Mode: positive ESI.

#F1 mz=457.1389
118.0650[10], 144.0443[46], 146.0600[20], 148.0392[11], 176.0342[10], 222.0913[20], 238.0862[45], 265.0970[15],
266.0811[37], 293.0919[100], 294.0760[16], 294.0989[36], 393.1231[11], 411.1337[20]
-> C26H21N2O6+; most likely C26H20N2O6 as [M+H]+. No structure assigned. Observed at 4.6 min.
Peaks: 118.0650 C8H8N+ | 144.0443 C9H6NO+ | 146.0600 C9H8NO+ | 148.0392 C8H6NO2+ | 176.0342 C9H6NO3+ | 222.0913 C15H12NO+ | 238.0862 C15H12NO2+ | 265.0970 C16H13N2O2+ | 266.0811 C16H12NO3+ | 293.0919 C17H13N2O3+ | 294.0760 C17H12NO4+ | 393.1231 C25H17N2O3+ (CH2O2 + H2O lost) | 411.1337 C25H19N2O4+ (CH2O2 lost)

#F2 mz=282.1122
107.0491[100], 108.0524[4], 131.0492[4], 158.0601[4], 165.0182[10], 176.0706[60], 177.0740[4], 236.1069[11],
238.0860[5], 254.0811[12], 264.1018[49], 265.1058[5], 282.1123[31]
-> Composition C17H16NO3+; not identified further. Observed at 4.6 min.
Peaks: 107.0491 C7H7O+ | 131.0492 C9H7O+ | 176.0706 C10H10NO2+ | 236.1069 C16H14NO+ (CH2O2 lost) | 238.0860 C15H12NO2+ (C2H4O lost) | 254.0811 C15H12NO3+ (C2H4 lost) | 264.1018 C17H14NO2+ (H2O lost) | 282.1123 C17H16NO3+ (precursor)

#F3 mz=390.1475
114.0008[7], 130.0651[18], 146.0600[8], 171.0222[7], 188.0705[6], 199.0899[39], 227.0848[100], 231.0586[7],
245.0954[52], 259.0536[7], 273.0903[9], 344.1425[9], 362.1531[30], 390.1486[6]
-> Composition C19H24N3O4S+; not identified further. Class: Carboxylic acids and derivatives. Observed at 4.6 min.
Peaks: 114.0008 C4H4NOS+ | 130.0651 C9H8N+ | 146.0600 C9H8NO+ | 188.0705 C11H10NO2+ | 199.0899 C9H15N2OS+ | 231.0586 C12H11N2OS+ | 259.0536 C13H11N2O2S+ | 273.0903 C11H17N2O4S+ | 344.1425 C18H22N3O2S+ (CH2O2 lost) | 362.1531 C18H24N3O3S+ (CO lost) | 390.1486 C19H24N3O4S+ (precursor)

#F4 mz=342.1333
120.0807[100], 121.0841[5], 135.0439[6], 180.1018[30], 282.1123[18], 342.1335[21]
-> C19H20NO5+; most likely C19H19NO5 as [M+H]+. No structure assigned. Class: Carboxylic acids and derivatives. Observed at 4.6 min.
Peaks: 120.0807 C8H10N+ | 135.0439 C8H7O2+ | 180.1018 C10H14NO2+ | 282.1123 C17H16NO3+ (C2H4O2 lost) | 342.1335 C19H20NO5+ (precursor)

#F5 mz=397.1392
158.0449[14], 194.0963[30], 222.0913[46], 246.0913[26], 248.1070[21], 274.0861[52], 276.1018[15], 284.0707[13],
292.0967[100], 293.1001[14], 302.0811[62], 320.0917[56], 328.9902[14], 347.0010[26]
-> C21H21N2O6+; most likely C21H20N2O6 as [M+H]+. No structure assigned. Observed at 4.7 min.
Peaks: 158.0449 C6H8NO4+ | 194.0963 C14H12N+ | 222.0913 C15H12NO+ | 246.0913 C17H12NO+ | 248.1070 C17H14NO+ | 274.0861 C18H12NO2+ | 276.1018 C18H14NO2+ | 284.0707 C19H10NO2+ | 292.0967 C18H14NO3+ | 302.0811 C19H12NO3+ (C2H9NO3 lost) | 320.0917 C19H14NO4+ (C2H7NO2 lost)

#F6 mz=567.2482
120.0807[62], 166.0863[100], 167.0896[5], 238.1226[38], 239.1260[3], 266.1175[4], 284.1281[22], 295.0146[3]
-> Composition C34H35N2O6+; not identified further. Class: Carboxylic acids and derivatives. Observed at 4.8 min.
Peaks: 120.0807 C8H10N+ | 166.0863 C9H12NO2+ | 238.1226 C16H16NO+ | 266.1175 C17H16NO2+ | 284.1281 C17H18NO3+
Possible structures for C17H17NO3 [2M+H]+ (probability): 30% O=C(Cc1ccccc1)NC(Cc1ccccc1)C(=O)O | 70% none of these

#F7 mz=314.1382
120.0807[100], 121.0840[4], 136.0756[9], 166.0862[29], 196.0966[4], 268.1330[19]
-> C18H20NO4+; most likely C18H19NO4 as [M+H]+. No structure assigned. Class: Carboxylic acids and derivatives. Observed at 4.9 min.
Peaks: 120.0807 C8H10N+ | 136.0756 C8H10NO+ | 166.0862 C9H12NO2+ | 268.1330 C17H18NO2+ (CH2O2 lost)
Possible structures for C18H19NO4 [M+H]+ (probability): 14% O=C(NC(Cc1ccccc1)C(=O)O)C(O)Cc1ccccc1 (in silico) | 5% O=C(O)C(Cc1ccccc1)NC1OC(=O)C2C3C=CC(C3)C12 | 81% none of these

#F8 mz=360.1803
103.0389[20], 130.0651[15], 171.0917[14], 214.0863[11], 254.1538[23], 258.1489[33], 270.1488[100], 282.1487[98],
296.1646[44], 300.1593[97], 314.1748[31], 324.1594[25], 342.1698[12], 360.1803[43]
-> C20H26NO5+; most likely C20H25NO5 as [M+H]+. No structure assigned. Observed at 5.0 min.
Peaks: 103.0389 C4H7O3+ | 130.0651 C9H8N+ | 214.0863 C13H12NO2+ | 254.1538 C17H20NO+ | 258.1489 C16H20NO2+ | 270.1488 C17H20NO2+ (C3H6O3 lost) | 282.1487 C18H20NO2+ (C2H6O3 lost) | 296.1646 C19H22NO2+ (CH2O2 + H2O lost) | 300.1593 C18H22NO3+ (C2H4O2 lost) | 314.1748 C19H24NO3+ (CH2O2 lost) | 324.1594 C20H22NO3+ (2 H2O lost) | 342.1698 C20H24NO4+ (H2O lost) | 360.1803 C20H26NO5+ (precursor)

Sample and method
Source: Streptomyces sp.
MS platform: Q Exactive
Extract: methanol
Method: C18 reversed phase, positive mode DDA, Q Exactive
Medium: ISP-2 agar
Time: 14 days
Material: culture extract
Dataset: 100 actinobacteria strains in ISP-2 media
